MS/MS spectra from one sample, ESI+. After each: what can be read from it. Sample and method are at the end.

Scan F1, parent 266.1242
* 110.0715[27] "C5H8N3+"
* 166.0610[7] "C7H8N3O2+"
* 176.0817[15] "C9H10N3O+ (loss of C2H6N2O2)"
* 204.0766[8] "C10H10N3O2+ (loss of CH6N2O)"
* 220.1190[19] "C10H14N5O+ (loss of CH2O2)"
* 221.1030[71] "C10H13N4O2+ (loss of CH3NO)"
* 222.1070[7]
* 248.1139[19] "C11H14N5O2+ (loss of H2O)"
* 249.0979[100] "C11H13N4O3+ (loss of NH3)"
* 250.1019[12]
* 266.1244[13] "C11H16N5O3+ precursor"
Result: C11H16N5O3+; most likely C11H15N5O3 as [M+H]+. No structure assigned. Likely class: Carboxylic acids and derivatives. (p = 0.93). Elutes at 5.9 min. CE 30.
Structure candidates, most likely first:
- NC(=O)CCC1NC(=O)C(Cc2cnc[nH]2)NC1=O as [M+H]+ (in silico) (19%)
- glutaminylhistidine, NC(=O)CCC(N)C(=O)NC(Cc1cnc[nH]1)C(=O)O as [M+H-H2O]+ (4%)
- none of these (77%)

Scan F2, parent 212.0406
* 70.0658[44] "C4H8N+"
* 72.0815[9] "C4H10N+"
* 74.0066[7] "C2H4NS+"
* 89.0060[31] "C3H5OS+"
* 89.0424[8] "C4H9S+"
* 90.0918[27] "C4H12NO+"
* 104.9830[15] "C3H5S2+"
* 105.0007[15] "C3H5O2S+"
* 107.9938[28] "C2H6NS2+"
* 110.0603[8] "C6H8NO+"
* 116.0707[12] "C5H10NO2+ (loss of CH4OS2)"
* 120.0115[25] "C3H6NO2S+ (loss of C3H8OS)"
* 122.9933[100] "C3H7OS2+ (loss of C3H7NO2)"
* 123.0110[15] "C3H7O3S+ (loss of C3H7NS)"
* 125.0709[4]
* 141.0003[23]
* 147.0939[11]
* 158.0269[13] "C6H8NO2S+ (loss of H6OS)"
* 168.0690[6] "C5H14NO3S+ (loss of CS)"
* 168.9444[56]
* 184.1079[5]
* 195.0762[19]
* 196.9757[8]
Result: C6H14NO3S2+; most likely C6H13NO3S2 as [M+H]+. No structure assigned. Likely class: Carboxylic acids and derivatives. (p = 0.96). Elutes at 6.0 min. CE 30.

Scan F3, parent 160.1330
* 53.0395[1] "C4H5+"
* 55.0551[3] "C4H7+"
* 60.0816[15] "C3H10N+"
* 70.0658[4] "C4H8N+ (loss of C4H10O2)"
* 72.0815[6] "C4H10N+ (loss of C4H8O2)"
* 74.0607[1] "C3H8NO+ (loss of C5H10O)"
* 83.0496[2] "C5H7O+ (loss of C3H11NO)"
* 84.0813[4] "C5H10N+ (loss of C3H8O2)"
* 86.0968[2] "C5H12N+ (loss of C3H6O2)"
* 89.1078[1]
* 91.1144[2]
* 98.0604[6] "C5H8NO+ (loss of C3H10O)"
* 101.0600[21] "C5H9O2+ (loss of C3H9N)"
* 102.0552[3] "C4H8NO2+ (loss of C4H10)"
* 102.0633[1]
* 112.0759[1] "C6H10NO+ (loss of C2H8O)"
* 112.1123[2] "C7H14N+ (loss of CH4O2)"
* 113.1075[5]
* 114.0374[1]
* 114.0914[2] "C6H12NO+ (loss of C2H6O)"
* 114.1108[5]
* 114.1189[2]
* 116.0167[1]
* 116.0707[10] "C5H10NO2+ (loss of C3H8)"
* 117.0741[1]
* 118.0652[4]
* 120.0657[1]
* 123.0554[1]
* 130.0650[1]
* 142.0865[2]
* 144.0655[1]
* 158.0597[1]
* 158.0810[3]
* 158.0957[1]
* 158.1538[1]
* 160.1330[100] "C8H18NO2+ precursor"
Result: Composition C8H18NO2+; not identified further. (p = 0.94). Elutes at 6.1 min. CE 30.

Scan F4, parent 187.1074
* 70.0659[4] "C4H8N+"
* 84.0813[10] "C5H10N+"
* 95.0608[4] "C5H7N2+ (loss of C3H8O3)"
* 109.0763[18] "C6H9N2+ (loss of C2H6O3)"
* 110.0796[1]
* 116.0708[6] "C5H10NO2+ (loss of C3H5NO)"
* 123.0918[3] "C7H11N2+ (loss of CH2O2 + H2O)"
* 125.0710[2] "C6H9N2O+ (loss of C2H6O2)"
* 130.0862[1] "C6H12NO2+ (loss of C2H3NO)"
* 139.0865[5] "C7H11N2O+ (loss of CH4O2)"
* 141.1021[10] "C7H13N2O+ (loss of CH2O2)"
* 142.0862[4] "C7H12NO2+ (loss of CH3NO)"
* 147.0222[1]
* 151.0865[12] "C8H11N2O+ (loss of 2 H2O)"
* 152.0900[1]
* 158.0963[2]
* 169.0970[19] "C8H13N2O2+ (loss of H2O)"
* 170.0953[4]
* 185.0918[1]
* 187.1075[100] "C8H15N2O3+ precursor"
Result: Composition C8H15N2O3+; not identified further. (p = 0.99). Elutes at 6.1 min. CE 30.

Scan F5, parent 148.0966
* 60.0816[15] "C3H10N+ (loss of C3H4O3)"
* 72.0815[27] "C4H10N+ (loss of C2H4O3)"
* 74.0243[100] "C2H4NO2+ (loss of C4H10O)"
* 75.0277[7]
* 75.0721[7]
* 84.0449[4] "C4H6NO+ (loss of C2H8O2)"
* 84.0813[13] "C5H10N+ (loss of CH2O2 + H2O)"
* 87.0446[25] "C4H7O2+ (loss of C2H7NO)"
* 100.0219[13]
* 101.0171[11]
* 102.0286[13]
* 102.0375[23]
* 102.0827[8]
* 102.0916[8] "C5H12NO+ (loss of CH2O2)"
* 103.0860[4]
* 103.1054[4]
* 104.0442[5]
* 105.0008[4]
* 129.0754[26]
* 130.0862[11] "C6H12NO2+ (loss of H2O)"
* 146.0269[7]
* 146.0753[4]
* 146.1174[47]
* 148.0966[12] "C6H14NO3+ precursor"
Result: Composition C6H14NO3+; not identified further. Likely class: Carboxylic acids and derivatives. (p = 1.00). Elutes at 6.1 min. CE 30.

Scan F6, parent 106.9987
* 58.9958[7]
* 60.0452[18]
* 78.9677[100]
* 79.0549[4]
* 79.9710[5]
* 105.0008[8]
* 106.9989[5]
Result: No annotation. Elutes at 6.1 min. CE 30.

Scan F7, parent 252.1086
* 110.0715[11] "C5H8N3+"
* 189.0768[5] "C9H9N4O+ (loss of CH5NO2)"
* 190.0608[13] "C9H8N3O2+ (loss of CH6N2O)"
* 207.0874[6] "C9H11N4O2+ (loss of CH3NO)"
* 217.0717[16] "C10H9N4O2+ (loss of H2O + NH3)"
* 218.0556[6]
* 235.0822[100] "C10H11N4O3+ (loss of NH3)"
* 236.0860[12]
* 252.1086[46] "C10H14N5O3+ precursor"
Result: C10H14N5O3+; most likely C10H13N5O3 as [M+H]+. No structure assigned. Likely class: Carboxylic acids and derivatives. (p = 0.84). Elutes at 6.1 min. CE 30.
Structure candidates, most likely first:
- NC(=O)CC1NC(=O)C(Cc2cnc[nH]2)NC1=O as [M+H]+ (in silico) (20%)
- Asparaginyl-Histidine, NC(=O)CC(N)C(=O)NC(Cc1c[nH]cn1)C(=O)O as [M+H-H2O]+ (4%)
- none of these (76%)

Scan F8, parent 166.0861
* 102.0286[8]
* 103.0393[9]
* 119.0719[5]
* 120.0808[100] "C8H10N+ (loss of CH2O2)"
* 120.1115[12]
* 121.0318[7]
* 121.0841[8]
* 164.0565[6]
* 166.0861[11] "C9H12NO2+ precursor"
Result: Composition C9H12NO2+; not identified further. (p = 1.00). Elutes at 6.2 min. CE 30.
Structure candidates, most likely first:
- Cinnamic acid, O=C(O)C=Cc1ccccc1 as [M+NH4]+ (30%)
- Phenylalanine, NC(Cc1ccccc1)C(=O)O as [M+H]+ (15%)
- none of these (55%)

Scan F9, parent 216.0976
* 60.0452[10] "C2H6NO+"
* 84.0449[4] "C4H6NO+"
* 126.0550[28] "C6H8NO2+ (loss of C2H6N2O2)"
* 144.0807[28]
* 154.0497[7] "C7H8NO3+ (loss of CH6N2O)"
* 171.0762[25] "C7H11N2O3+ (loss of CH3NO)"
* 199.0711[100] "C8H11N2O4+ (loss of NH3)"
* 200.0747[9]
Result: Composition C8H14N3O4+; not identified further. Likely class: Carboxylic acids and derivatives. (p = 1.00). Elutes at 6.2 min. CE 30.

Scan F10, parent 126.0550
* 69.0342[10] "C4H5O+ (loss of C2H3NO)"
* 69.0706[5]
* 70.0659[57] "C4H8N+ (loss of C2O2)"
* 76.0948[4]
* 80.0501[14] "C5H6N+ (loss of CH2O2)"
* 81.0453[10]
* 81.0704[4]
* 82.0486[11]
* 82.0657[11] "C5H8N+ (loss of CO2)"
* 84.0449[7] "C4H6NO+ (loss of C2H2O)"
* 84.0813[17]
* 86.0969[12]
* 96.0641[6]
* 97.0400[5]
* 98.0604[100] "C5H8NO+ (loss of CO)"
* 99.0637[5]
* 108.0445[9] "C6H6NO+ (loss of H2O)"
* 109.0511[23]
* 109.0763[8]
* 124.0393[4]
* 124.0587[22]
* 124.0758[4]
* 124.0871[16]
* 126.0550[45] "C6H8NO2+ precursor"
Result: Composition C6H8NO2+; not identified further. (p = 0.98). Elutes at 6.3 min. CE 30.

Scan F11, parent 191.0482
* 98.0968[4]
* 100.0219[8] "C4H6NS+ (loss of C2H5NO3)"
* 116.0707[4] "C5H10NO2+ (loss of CHNOS)"
* 144.1018[33]
* 145.1051[6]
* 146.0269[100] "C5H8NO2S+ (loss of CH3NO)"
* 147.0304[6]
* 191.0483[7] "C6H11N2O3S+ precursor"
Result: C6H11N2O3S+; most likely C6H10N2O3S as [M+H]+. No structure assigned. Likely class: Carboxylic acids and derivatives. (p = 0.90). Elutes at 6.3 min. CE 30.

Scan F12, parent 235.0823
* 70.0658[13] "C4H8N+"
* 72.0814[11]
* 84.0814[7]
* 86.0970[5]
* 108.0557[7] "C5H6N3+"
* 110.0715[26] "C5H8N3+"
* 117.0934[5]
* 118.0864[9]
* 125.0709[4] "C6H9N2O+"
* 130.0873[10]
* 132.0113[13]
* 133.0146[5]
* 135.0666[11] "C6H7N4+"
* 144.9926[7]
* 146.0269[9]
* 158.0270[6]
* 160.0504[12] "C8H6N3O+ (loss of C2H5NO2)"
* 165.0769[11] "C7H9N4O+ (loss of C3H2O2)"
* 166.0608[4] "C7H8N3O2+ (loss of C3H3NO)"
* 169.0832[6]
* 174.0220[8]
* 176.0374[5]
* 179.0926[11] "C8H11N4O+ (loss of C2O2)"
* 188.1196[5]
* 189.0769[34] "C9H9N4O+ (loss of CH2O2)"
* 190.0609[71] "C9H8N3O2+ (loss of CH3NO)"
* 191.0644[7]
* 191.0923[5] "C9H11N4O+ (loss of CO2)"
* 193.0718[22] "C8H9N4O2+ (loss of C2H2O)"
* 207.0874[46] "C9H11N4O2+ (loss of CO)"
* 207.1238[5]
* 217.0718[46] "C10H9N4O2+ (loss of H2O)"
* 218.0566[14] "C10H8N3O3+ (loss of NH3)"
* 218.0750[4]
* 218.0930[4]
* 235.0822[100] "C10H11N4O3+ precursor"
Result: Tentative composition C10H11N4O3+. (p = 0.89). Elutes at 6.4 min. CE 30.

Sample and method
Sample origin: Mus musculus gut microbiota
Acquired on: Thermo Q Exactive Orbitrap
Study design: Fecal microbiota from mice were cultured anaerobically with 13C-labelled inulin or 13C-cellulose to trace fiber-derived metabolites. The design pairs each mouse sample across the two fibers, and the culture medium was analysed by stable isotope-resolved metabolomics.
Method: HILIC positive mode
Time: 24 h
Material: culture medium of fecal microbiota
Dose: 4 g/L
Treatment: 13C-inulin
Project: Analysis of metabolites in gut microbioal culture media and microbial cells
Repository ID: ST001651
